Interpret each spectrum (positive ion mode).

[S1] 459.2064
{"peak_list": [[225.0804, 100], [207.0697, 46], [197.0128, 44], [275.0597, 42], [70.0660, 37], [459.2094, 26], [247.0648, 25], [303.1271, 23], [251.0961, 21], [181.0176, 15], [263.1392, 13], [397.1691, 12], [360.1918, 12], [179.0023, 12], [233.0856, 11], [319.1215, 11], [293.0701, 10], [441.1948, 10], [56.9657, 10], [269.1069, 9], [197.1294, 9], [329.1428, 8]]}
Not annotated. Retention time: 12.0 min.

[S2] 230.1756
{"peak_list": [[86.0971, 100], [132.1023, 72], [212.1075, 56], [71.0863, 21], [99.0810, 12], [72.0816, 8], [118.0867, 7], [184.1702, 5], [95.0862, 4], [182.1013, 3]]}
Likely formula C12H23NO3 ([M+H]+, ion C12H24NO3+). Class: Carboxylic acids and derivatives. Estimated probability 0.96. Retention time: 12.0 min.
Peak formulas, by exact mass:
71.0863 C5H11+ loss of C7H13NO3
72.0816 C4H10N+ loss of C8H14O3
86.0971 C5H12N+ loss of C7H12O3
95.0862 C7H11+ loss of C5H13NO3
99.0810 C6H11O+ loss of C6H13NO2
118.0867 C5H12NO2+ loss of C7H12O
132.1023 C6H14NO2+ loss of C6H10O
184.1702 C11H22NO+ loss of CH2O2

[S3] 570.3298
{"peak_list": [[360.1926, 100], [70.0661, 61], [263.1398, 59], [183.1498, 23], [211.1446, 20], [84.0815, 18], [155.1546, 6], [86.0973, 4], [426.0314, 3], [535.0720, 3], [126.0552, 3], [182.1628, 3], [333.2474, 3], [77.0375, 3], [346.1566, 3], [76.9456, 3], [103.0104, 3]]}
Likely formula C30H43N5O6 ([M+H]+, ion C30H44N5O6+). Class: Polypeptides. Estimated probability 0.98. Retention time: 12.0 min.
Peak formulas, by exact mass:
70.0661 C4H8N+
84.0815 C5H10N+
86.0973 C5H12N+
155.1546 C9H19N2+
183.1498 C10H19N2O+
211.1446 C11H19N2O2+
263.1398 C14H19N2O3+
360.1926 C19H26N3O4+
Possible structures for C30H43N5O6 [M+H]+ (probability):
24% CC(C)CC(N)C(=O)N1CCCC1C(=O)N1CCCC1C(=O)N1CCCC1C(=O)NC(Cc1ccccc1)C(=O)O
5% CCC(C)C(NC(=O)C1CCCN1)C(=O)N1CCCC1C(=O)N1CCCC1C(=O)NC(Cc1ccccc1)C(=O)O (in silico)
3% CCC(C)C(N)C(=O)N1CCCC1C(=O)N1CCCC1C(=O)N1CCCC1C(=O)NC(Cc1ccccc1)C(=O)O (in silico)
68% not listed

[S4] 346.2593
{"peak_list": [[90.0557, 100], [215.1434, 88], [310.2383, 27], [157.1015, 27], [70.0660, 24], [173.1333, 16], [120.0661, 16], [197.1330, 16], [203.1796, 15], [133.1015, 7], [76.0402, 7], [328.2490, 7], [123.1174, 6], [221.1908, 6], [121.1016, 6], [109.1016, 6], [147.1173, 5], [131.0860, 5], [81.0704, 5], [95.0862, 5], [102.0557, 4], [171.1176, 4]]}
Ion formula probably C18H36NO5+. Estimated probability 0.65. Retention time: 12.1 min.
Peak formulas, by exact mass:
70.0660 C4H8N+
76.0402 C2H6NO2+
81.0704 C6H9+
90.0557 C3H8NO2+
95.0862 C7H11+
102.0557 C4H8NO2+
109.1016 C8H13+
120.0661 C4H10NO3+
121.1016 C9H13+
123.1174 C9H15+
131.0860 C10H11+
133.1015 C10H13+
147.1173 C11H15+ loss of C7H21NO5
157.1015 C12H13+ loss of C6H23NO5
173.1333 C13H17+ loss of C5H19NO5
203.1796 C15H23+ loss of C3H13NO5
215.1434 C15H19O+ loss of C3H17NO4
221.1908 C15H25O+ loss of C3H11NO4
310.2383 C18H32NO3+ loss of 2 H2O
328.2490 C18H34NO4+ loss of H2O

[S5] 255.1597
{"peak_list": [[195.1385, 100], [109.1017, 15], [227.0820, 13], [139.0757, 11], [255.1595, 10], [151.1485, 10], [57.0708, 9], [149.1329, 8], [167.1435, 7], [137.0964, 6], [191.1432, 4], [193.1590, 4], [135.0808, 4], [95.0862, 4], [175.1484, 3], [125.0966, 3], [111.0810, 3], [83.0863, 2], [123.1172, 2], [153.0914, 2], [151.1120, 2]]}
The ion is C14H23O4+. Estimated probability 0.99. Retention time: 12.1 min.
Peak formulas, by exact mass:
57.0708 C4H9+ loss of C10H14O4
95.0862 C7H11+ loss of C7H12O4
109.1017 C8H13+ loss of C6H10O4
135.0808 C9H11O+ loss of C5H12O3
137.0964 C9H13O+ loss of C5H10O3
139.0757 C8H11O2+ loss of C6H12O2
149.1329 C11H17+ loss of C3H6O4
151.1485 C11H19+ loss of C3H4O4
167.1435 C11H19O+ loss of C3H4O3
191.1432 C13H19O+ loss of CH2O2 + H2O
193.1590 C13H21O+ loss of CH2O3
195.1385 C12H19O2+ loss of C2H4O2
255.1595 precursor

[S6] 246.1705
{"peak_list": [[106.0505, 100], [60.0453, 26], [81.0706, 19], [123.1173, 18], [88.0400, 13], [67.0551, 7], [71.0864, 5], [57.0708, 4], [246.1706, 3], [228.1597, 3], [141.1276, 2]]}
The ion is C12H24NO4+. Class: Carboxylic acids and derivatives. Estimated probability 1.00. Retention time: 12.1 min.
Peak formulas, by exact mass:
57.0708 C4H9+ loss of C8H15NO4
60.0453 C2H6NO+ loss of C10H18O3
67.0551 C5H7+ loss of C7H17NO4
71.0864 C5H11+ loss of C7H13NO4
81.0706 C6H9+ loss of C6H15NO4
88.0400 C3H6NO2+ loss of C9H18O2
106.0505 C3H8NO3+ loss of C9H16O
123.1173 C9H15+ loss of C3H9NO4
246.1706 precursor

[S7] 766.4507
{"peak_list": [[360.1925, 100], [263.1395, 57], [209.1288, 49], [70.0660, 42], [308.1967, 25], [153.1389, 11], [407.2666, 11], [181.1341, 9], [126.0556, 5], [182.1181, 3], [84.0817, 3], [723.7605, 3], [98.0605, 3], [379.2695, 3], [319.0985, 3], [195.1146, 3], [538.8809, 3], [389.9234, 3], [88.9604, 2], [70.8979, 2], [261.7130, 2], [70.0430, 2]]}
Likely formula C40H59N7O8 ([M+H]+, ion C40H60N7O8+). Estimated probability 0.95. Retention time: 12.1 min.
Peak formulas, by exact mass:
70.0660 C4H8N+
126.0556 C6H8NO2+
153.1389 C9H17N2+
181.1341 C10H17N2O+
209.1288 C11H17N2O2+
263.1395 C14H19N2O3+
308.1967 C14H24N6O2+•
360.1925 C19H26N3O4+

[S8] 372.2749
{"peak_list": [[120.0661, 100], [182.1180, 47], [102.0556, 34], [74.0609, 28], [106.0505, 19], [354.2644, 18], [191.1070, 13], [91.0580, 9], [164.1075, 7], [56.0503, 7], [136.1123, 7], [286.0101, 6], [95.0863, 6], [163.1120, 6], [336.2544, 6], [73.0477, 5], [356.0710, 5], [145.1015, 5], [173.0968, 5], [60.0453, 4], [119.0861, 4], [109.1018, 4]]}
Likely formula C20H37NO5 ([M+H]+, ion C20H38NO5+). Class: Carboxylic acids and derivatives. Estimated probability 0.96. Retention time: 12.1 min.
Peak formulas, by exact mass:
56.0503 C3H6N+
60.0453 C2H6NO+
74.0609 C3H8NO+
95.0863 C7H11+
102.0556 C4H8NO2+
106.0505 C3H8NO3+
119.0861 C9H11+
120.0661 C4H10NO3+
136.1123 C9H14N+
145.1015 C11H13+
163.1120 C11H15O+
164.1075 C10H14NO+
173.0968 C12H13O+ loss of C8H25NO4
182.1180 C10H16NO2+ loss of C10H22O3
191.1070 C12H15O2+ loss of C8H23NO3
336.2544 C20H34NO3+ loss of 2 H2O
354.2644 C20H36NO4+ loss of H2O

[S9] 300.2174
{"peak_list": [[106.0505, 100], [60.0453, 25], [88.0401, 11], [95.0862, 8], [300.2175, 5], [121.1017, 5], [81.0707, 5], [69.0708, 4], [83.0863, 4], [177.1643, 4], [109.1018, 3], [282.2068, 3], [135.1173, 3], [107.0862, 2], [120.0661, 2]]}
The ion is C16H30NO4+. Class: Carboxylic acids and derivatives. Estimated probability 1.00. Retention time: 12.1 min.
Peak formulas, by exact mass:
60.0453 C2H6NO+
69.0708 C5H9+
81.0707 C6H9+
88.0401 C3H6NO2+
95.0862 C7H11+
106.0505 C3H8NO3+ loss of C13H22O
121.1017 C9H13+ loss of C7H17NO4
300.2175 precursor

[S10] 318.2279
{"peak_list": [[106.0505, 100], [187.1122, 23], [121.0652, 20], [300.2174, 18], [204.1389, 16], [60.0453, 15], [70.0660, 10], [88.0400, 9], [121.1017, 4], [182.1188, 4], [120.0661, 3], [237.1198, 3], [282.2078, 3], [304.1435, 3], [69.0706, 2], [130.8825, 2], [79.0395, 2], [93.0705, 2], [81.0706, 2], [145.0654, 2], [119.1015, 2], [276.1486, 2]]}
Likely formula C16H31NO5 ([M+H]+, ion C16H32NO5+). Class: Carboxylic acids and derivatives. Estimated probability 0.98. Retention time: 12.1 min.
Peak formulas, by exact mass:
60.0453 C2H6NO+
70.0660 C4H8N+
88.0400 C3H6NO2+
106.0505 C3H8NO3+
121.0652 C8H9O+ loss of C8H23NO4
187.1122 C13H15O+ loss of C3H17NO4
204.1389 C13H18NO+ loss of C3H14O4
300.2174 C16H30NO4+ loss of H2O
Possible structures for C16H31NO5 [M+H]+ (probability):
11% CCCCCCCCCCC(O)CC(=O)NC(CO)C(=O)O (in silico)
89% not listed

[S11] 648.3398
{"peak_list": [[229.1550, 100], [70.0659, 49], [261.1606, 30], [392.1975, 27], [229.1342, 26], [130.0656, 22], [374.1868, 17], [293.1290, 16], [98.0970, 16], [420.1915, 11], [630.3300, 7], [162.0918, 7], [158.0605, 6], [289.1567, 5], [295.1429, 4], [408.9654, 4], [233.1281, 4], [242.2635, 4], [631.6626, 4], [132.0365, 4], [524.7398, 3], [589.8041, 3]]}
Likely formula C35H45N5O7 ([M+H]+, ion C35H46N5O7+). Estimated probability 0.97. Retention time: 12.1 min.
Peak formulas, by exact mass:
70.0659 C4H8N+
98.0970 C6H12N+
130.0656 C9H8N+
158.0605 C10H8NO+
162.0918 C10H12NO+
229.1342 C14H17N2O+
229.1550 C11H21N2O3+
261.1606 C15H21N2O2+
289.1567 C16H21N2O3+
293.1290 C18H17N2O2+
374.1868 C23H24N3O2+
392.1975 C23H26N3O3+
420.1915 C21H28N2O7+•
630.3300 C35H44N5O6+ loss of H2O

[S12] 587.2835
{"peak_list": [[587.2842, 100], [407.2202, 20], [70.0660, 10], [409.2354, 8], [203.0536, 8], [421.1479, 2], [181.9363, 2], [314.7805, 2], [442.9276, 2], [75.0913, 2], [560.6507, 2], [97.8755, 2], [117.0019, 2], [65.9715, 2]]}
Not annotated. Retention time: 12.1 min.

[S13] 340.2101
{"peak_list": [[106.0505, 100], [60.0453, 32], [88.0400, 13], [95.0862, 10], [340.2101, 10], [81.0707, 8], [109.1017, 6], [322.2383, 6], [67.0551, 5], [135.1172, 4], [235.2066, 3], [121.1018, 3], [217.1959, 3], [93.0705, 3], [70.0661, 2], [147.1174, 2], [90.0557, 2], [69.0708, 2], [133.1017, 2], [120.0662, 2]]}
Likely formula C16H31NO5 ([M+Na]+, ion C16H31NNaO5+). Another ion of the same compound would help confirm this. Estimated probability 0.91. Retention time: 12.2 min.
Peak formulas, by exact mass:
60.0453 C2H6NO+
67.0551 C5H7+
81.0707 C6H9+
88.0400 C3H6NO2+
95.0862 C7H11+
106.0505 C3H8NO3+
109.1017 C8H13+
340.2101 precursor

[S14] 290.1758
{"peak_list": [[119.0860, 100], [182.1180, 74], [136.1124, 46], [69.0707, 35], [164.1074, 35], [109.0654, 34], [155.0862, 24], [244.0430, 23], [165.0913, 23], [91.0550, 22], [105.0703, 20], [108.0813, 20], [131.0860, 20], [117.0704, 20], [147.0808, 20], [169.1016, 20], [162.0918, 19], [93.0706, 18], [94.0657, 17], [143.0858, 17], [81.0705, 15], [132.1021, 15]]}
The ion is C17H24NO3+. Estimated probability 0.99. Retention time: 12.2 min.
Peak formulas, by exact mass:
69.0707 C5H9+
81.0705 C6H9+
91.0550 C7H7+ loss of C10H17NO3
93.0706 C7H9+ loss of C10H15NO3
94.0657 C6H8N+ loss of C11H16O3
105.0703 C8H9+ loss of C9H15NO3
108.0813 C7H10N+ loss of C10H14O3
109.0654 C7H9O+ loss of C10H15NO2
117.0704 C9H9+ loss of C8H15NO3
119.0860 C9H11+ loss of C8H13NO3
131.0860 C10H11+ loss of C7H13NO3
132.1021 C6H14NO2+ loss of C11H10O
136.1124 C9H14N+ loss of C8H10O3
143.0858 C11H11+ loss of C6H13NO3
147.0808 C10H11O+ loss of C7H13NO2
155.0862 C12H11+ loss of C5H13NO3
162.0918 C10H12NO+ loss of C7H12O2
164.1074 C10H14NO+ loss of C7H10O2
165.0913 C10H13O2+ loss of C7H11NO
169.1016 C13H13+ loss of C4H11NO3
182.1180 C10H16NO2+ loss of C7H8O

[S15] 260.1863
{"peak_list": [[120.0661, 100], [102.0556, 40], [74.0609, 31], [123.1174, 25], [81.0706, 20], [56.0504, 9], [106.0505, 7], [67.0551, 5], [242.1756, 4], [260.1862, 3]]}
The ion is C13H26NO4+. Class: Carboxylic acids and derivatives. Estimated probability 1.00. Retention time: 12.2 min.
Peak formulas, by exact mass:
56.0504 C3H6N+
67.0551 C5H7+ loss of C8H19NO4
74.0609 C3H8NO+ loss of C10H18O3
81.0706 C6H9+ loss of C7H17NO4
102.0556 C4H8NO2+ loss of C9H18O2
106.0505 C3H8NO3+ loss of C10H18O
120.0661 C4H10NO3+ loss of C9H16O
123.1174 C9H15+ loss of C4H11NO4
260.1862 precursor

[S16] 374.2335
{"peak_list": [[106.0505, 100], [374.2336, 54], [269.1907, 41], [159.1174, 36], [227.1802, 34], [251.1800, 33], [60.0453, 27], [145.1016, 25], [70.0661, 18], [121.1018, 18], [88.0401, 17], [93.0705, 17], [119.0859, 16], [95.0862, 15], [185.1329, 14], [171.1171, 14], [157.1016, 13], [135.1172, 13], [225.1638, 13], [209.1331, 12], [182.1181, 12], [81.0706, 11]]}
The ion is C22H32NO4+. Estimated probability 0.97. Retention time: 12.2 min.
Peak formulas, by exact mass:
60.0453 C2H6NO+
70.0661 C4H8N+
81.0706 C6H9+
88.0401 C3H6NO2+
93.0705 C7H9+
95.0862 C7H11+
106.0505 C3H8NO3+
119.0859 C9H11+
121.1018 C9H13+
135.1172 C10H15+
145.1016 C11H13+
157.1016 C12H13+
159.1174 C12H15+
171.1171 C13H15+
182.1181 C10H16NO2+ loss of C12H16O2
185.1329 C14H17+ loss of C8H15NO4
209.1331 C16H17+ loss of C6H15NO4
225.1638 C17H21+ loss of C5H11NO4
227.1802 C17H23+ loss of C5H9NO4
251.1800 C19H23+ loss of C3H9NO4
269.1907 C19H25O+ loss of C3H7NO3
374.2336 precursor

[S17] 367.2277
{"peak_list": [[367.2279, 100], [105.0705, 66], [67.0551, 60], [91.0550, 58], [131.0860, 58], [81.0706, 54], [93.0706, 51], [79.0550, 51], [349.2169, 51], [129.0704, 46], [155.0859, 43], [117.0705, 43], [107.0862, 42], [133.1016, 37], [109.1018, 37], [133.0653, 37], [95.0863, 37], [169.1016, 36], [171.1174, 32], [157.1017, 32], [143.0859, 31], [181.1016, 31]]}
The ion is C24H31O3+. Estimated probability 1.00. Retention time: 12.2 min.
Peak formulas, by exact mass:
67.0551 C5H7+
79.0550 C6H7+
81.0706 C6H9+
91.0550 C7H7+
93.0706 C7H9+
95.0863 C7H11+
105.0705 C8H9+
107.0862 C8H11+
109.1018 C8H13+
117.0705 C9H9+
129.0704 C10H9+
131.0860 C10H11+
133.0653 C9H9O+
133.1016 C10H13+
143.0859 C11H11+
155.0859 C12H11+
157.1017 C12H13+
169.1016 C13H13+ loss of C11H18O3
171.1174 C13H15+ loss of C11H16O3
181.1016 C14H13+ loss of C10H18O3
349.2169 C24H29O2+ loss of H2O
367.2279 precursor

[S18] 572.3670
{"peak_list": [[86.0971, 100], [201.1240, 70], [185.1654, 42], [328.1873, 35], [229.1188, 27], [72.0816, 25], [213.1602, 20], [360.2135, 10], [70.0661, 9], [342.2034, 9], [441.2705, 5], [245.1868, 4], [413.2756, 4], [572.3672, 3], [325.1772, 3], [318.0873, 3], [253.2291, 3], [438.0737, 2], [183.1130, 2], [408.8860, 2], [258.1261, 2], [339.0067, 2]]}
Likely formula C27H49N5O8 ([M+H]+, ion C27H50N5O8+). Estimated probability 0.98. Retention time: 12.3 min.
Peak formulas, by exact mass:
70.0661 C4H8N+
72.0816 C4H10N+
86.0971 C5H12N+
185.1654 C10H21N2O+
201.1240 C9H17N2O3+
213.1602 C11H21N2O2+
229.1188 C10H17N2O4+
328.1873 C15H26N3O5+
342.2034 C16H28N3O5+
360.2135 C16H30N3O6+
572.3672 precursor

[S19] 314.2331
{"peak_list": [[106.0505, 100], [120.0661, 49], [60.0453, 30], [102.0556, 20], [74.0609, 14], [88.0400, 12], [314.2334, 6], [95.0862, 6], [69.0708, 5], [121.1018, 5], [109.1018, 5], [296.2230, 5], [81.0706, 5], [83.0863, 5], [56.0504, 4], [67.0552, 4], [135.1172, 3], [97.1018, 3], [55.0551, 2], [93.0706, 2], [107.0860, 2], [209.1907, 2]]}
The ion is C17H32NO4+. Class: Carboxylic acids and derivatives. Estimated probability 1.00. Retention time: 12.3 min.
Peak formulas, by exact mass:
56.0504 C3H6N+
60.0453 C2H6NO+
69.0708 C5H9+
74.0609 C3H8NO+
81.0706 C6H9+
83.0863 C6H11+
88.0400 C3H6NO2+
95.0862 C7H11+
102.0556 C4H8NO2+
106.0505 C3H8NO3+
109.1018 C8H13+
120.0661 C4H10NO3+ loss of C13H22O
121.1018 C9H13+ loss of C8H19NO4
296.2230 C17H30NO3+ loss of H2O
314.2334 precursor

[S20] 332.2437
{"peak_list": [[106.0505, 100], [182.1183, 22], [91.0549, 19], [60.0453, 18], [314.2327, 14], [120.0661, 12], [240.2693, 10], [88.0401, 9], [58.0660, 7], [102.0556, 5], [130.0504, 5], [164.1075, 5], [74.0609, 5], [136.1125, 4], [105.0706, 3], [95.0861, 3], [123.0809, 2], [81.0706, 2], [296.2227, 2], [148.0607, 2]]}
Likely formula C17H33NO5 ([M+H]+, ion C17H34NO5+). Estimated probability 0.94. Retention time: 12.3 min.
Peak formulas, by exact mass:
58.0660 C3H8N+
60.0453 C2H6NO+
74.0609 C3H8NO+
88.0401 C3H6NO2+
91.0549 C7H7+
102.0556 C4H8NO2+
106.0505 C3H8NO3+
120.0661 C4H10NO3+
130.0504 C5H8NO3+
136.1125 C9H14N+ loss of C8H20O5
164.1075 C10H14NO+ loss of C7H20O4
182.1183 C10H16NO2+ loss of C7H18O3

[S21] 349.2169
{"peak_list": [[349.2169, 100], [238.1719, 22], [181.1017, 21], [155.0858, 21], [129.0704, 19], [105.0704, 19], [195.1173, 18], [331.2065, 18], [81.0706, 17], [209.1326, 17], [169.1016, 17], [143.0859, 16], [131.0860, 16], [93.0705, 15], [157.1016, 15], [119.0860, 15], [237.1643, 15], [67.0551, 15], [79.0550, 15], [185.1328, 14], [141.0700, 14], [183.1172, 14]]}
The ion is C24H29O2+. Estimated probability 0.99. May be an in-source fragment of S17. Retention time: 12.3 min.
Peak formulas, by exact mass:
67.0551 C5H7+
79.0550 C6H7+
81.0706 C6H9+
93.0705 C7H9+
105.0704 C8H9+
119.0860 C9H11+
129.0704 C10H9+
131.0860 C10H11+
141.0700 C11H9+
143.0859 C11H11+
155.0858 C12H11+ loss of C12H18O2
157.1016 C12H13+ loss of C12H16O2
169.1016 C13H13+ loss of C11H16O2
181.1017 C14H13+ loss of C10H16O2
183.1172 C14H15+ loss of C10H14O2
185.1328 C14H17+ loss of C10H12O2
195.1173 C15H15+ loss of C9H14O2
209.1326 C16H17+ loss of C8H12O2
237.1643 C18H21+ loss of C6H8O2
238.1719 C18H22+•
331.2065 C24H27O+ loss of H2O
349.2169 precursor

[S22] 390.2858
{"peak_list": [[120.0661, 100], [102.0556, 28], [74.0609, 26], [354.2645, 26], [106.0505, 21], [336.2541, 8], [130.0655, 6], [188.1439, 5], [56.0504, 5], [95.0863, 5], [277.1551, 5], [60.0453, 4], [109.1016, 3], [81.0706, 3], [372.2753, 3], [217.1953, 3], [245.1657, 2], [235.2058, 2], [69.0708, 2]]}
Likely formula C20H39NO6 ([M+H]+, ion C20H40NO6+). Estimated probability 0.92. Retention time: 12.3 min.
Peak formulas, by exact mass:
56.0504 C3H6N+
60.0453 C2H6NO+
74.0609 C3H8NO+
95.0863 C7H11+
102.0556 C4H8NO2+
106.0505 C3H8NO3+
120.0661 C4H10NO3+
130.0655 C9H8N+
188.1439 C13H18N+
336.2541 C20H34NO3+ loss of 3 H2O
354.2645 C20H36NO4+ loss of 2 H2O

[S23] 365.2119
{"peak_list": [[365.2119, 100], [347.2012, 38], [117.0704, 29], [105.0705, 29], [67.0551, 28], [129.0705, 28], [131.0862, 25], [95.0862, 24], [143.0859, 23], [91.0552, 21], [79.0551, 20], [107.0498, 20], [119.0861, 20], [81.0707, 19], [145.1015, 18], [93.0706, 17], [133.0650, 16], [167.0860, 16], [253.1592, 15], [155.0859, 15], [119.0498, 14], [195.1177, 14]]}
The ion is C24H29O3+. Estimated probability 1.00. Retention time: 12.3 min.
Peak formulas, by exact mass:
67.0551 C5H7+
79.0551 C6H7+
81.0707 C6H9+
91.0552 C7H7+
93.0706 C7H9+
95.0862 C7H11+
105.0705 C8H9+
107.0498 C7H7O+
117.0704 C9H9+
119.0498 C8H7O+
119.0861 C9H11+
129.0705 C10H9+
131.0862 C10H11+
133.0650 C9H9O+
143.0859 C11H11+
145.1015 C11H13+
155.0859 C12H11+
167.0860 C13H11+ loss of C11H18O3
195.1177 C15H15+ loss of C9H14O3
253.1592 C18H21O+ loss of C6H8O2
347.2012 C24H27O2+ loss of H2O
365.2119 precursor

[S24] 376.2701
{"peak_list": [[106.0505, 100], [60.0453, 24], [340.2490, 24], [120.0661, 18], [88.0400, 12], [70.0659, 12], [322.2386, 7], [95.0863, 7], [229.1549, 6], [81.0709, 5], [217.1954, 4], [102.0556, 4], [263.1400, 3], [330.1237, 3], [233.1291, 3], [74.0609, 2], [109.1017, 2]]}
Likely formula C19H37NO6 ([M+H]+, ion C19H38NO6+). Class: Fatty Acyls. Estimated probability 0.97. Retention time: 12.3 min.
Peak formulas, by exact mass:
60.0453 C2H6NO+
70.0659 C4H8N+
81.0709 C6H9+
88.0400 C3H6NO2+
95.0863 C7H11+
106.0505 C3H8NO3+
120.0661 C4H10NO3+
322.2386 C19H32NO3+ loss of 3 H2O
340.2490 C19H34NO4+ loss of 2 H2O
Possible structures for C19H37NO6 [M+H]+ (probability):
9% O=C(CCCCCCCC(O)CCCCCCCO)NC(CO)C(=O)O (in silico)
8% O=C(CCCCCCCCC(O)CCCCCCO)NC(CO)C(=O)O (in silico)
83% not listed

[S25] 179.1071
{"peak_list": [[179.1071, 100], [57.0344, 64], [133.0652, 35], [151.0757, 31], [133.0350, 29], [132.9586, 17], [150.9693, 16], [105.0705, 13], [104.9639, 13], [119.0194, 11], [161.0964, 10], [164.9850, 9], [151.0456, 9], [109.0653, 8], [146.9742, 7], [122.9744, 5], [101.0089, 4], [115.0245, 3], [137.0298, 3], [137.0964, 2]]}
Likely formula C11H14O2 ([M+H]+, ion C11H15O2+). Estimated probability 0.91. Retention time: 12.3 min.
Peak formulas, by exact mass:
57.0344 C3H5O+ loss of C8H10O
105.0705 C8H9+ loss of C3H6O2
109.0653 C7H9O+ loss of C4H6O
133.0652 C9H9O+ loss of C2H6O
151.0757 C9H11O2+ loss of C2H4
161.0964 C11H13O+ loss of H2O
179.1071 precursor

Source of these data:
Source: Bacillus amyloliquefaciens
Acquired on: Q Exactive
Preparation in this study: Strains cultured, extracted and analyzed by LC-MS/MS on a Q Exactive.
Strain: GZYCT-4
Title: Tiny Earth JGI strains Batch 1
Keywords: Tiny Earth, JGI, Antibiotic Discovery
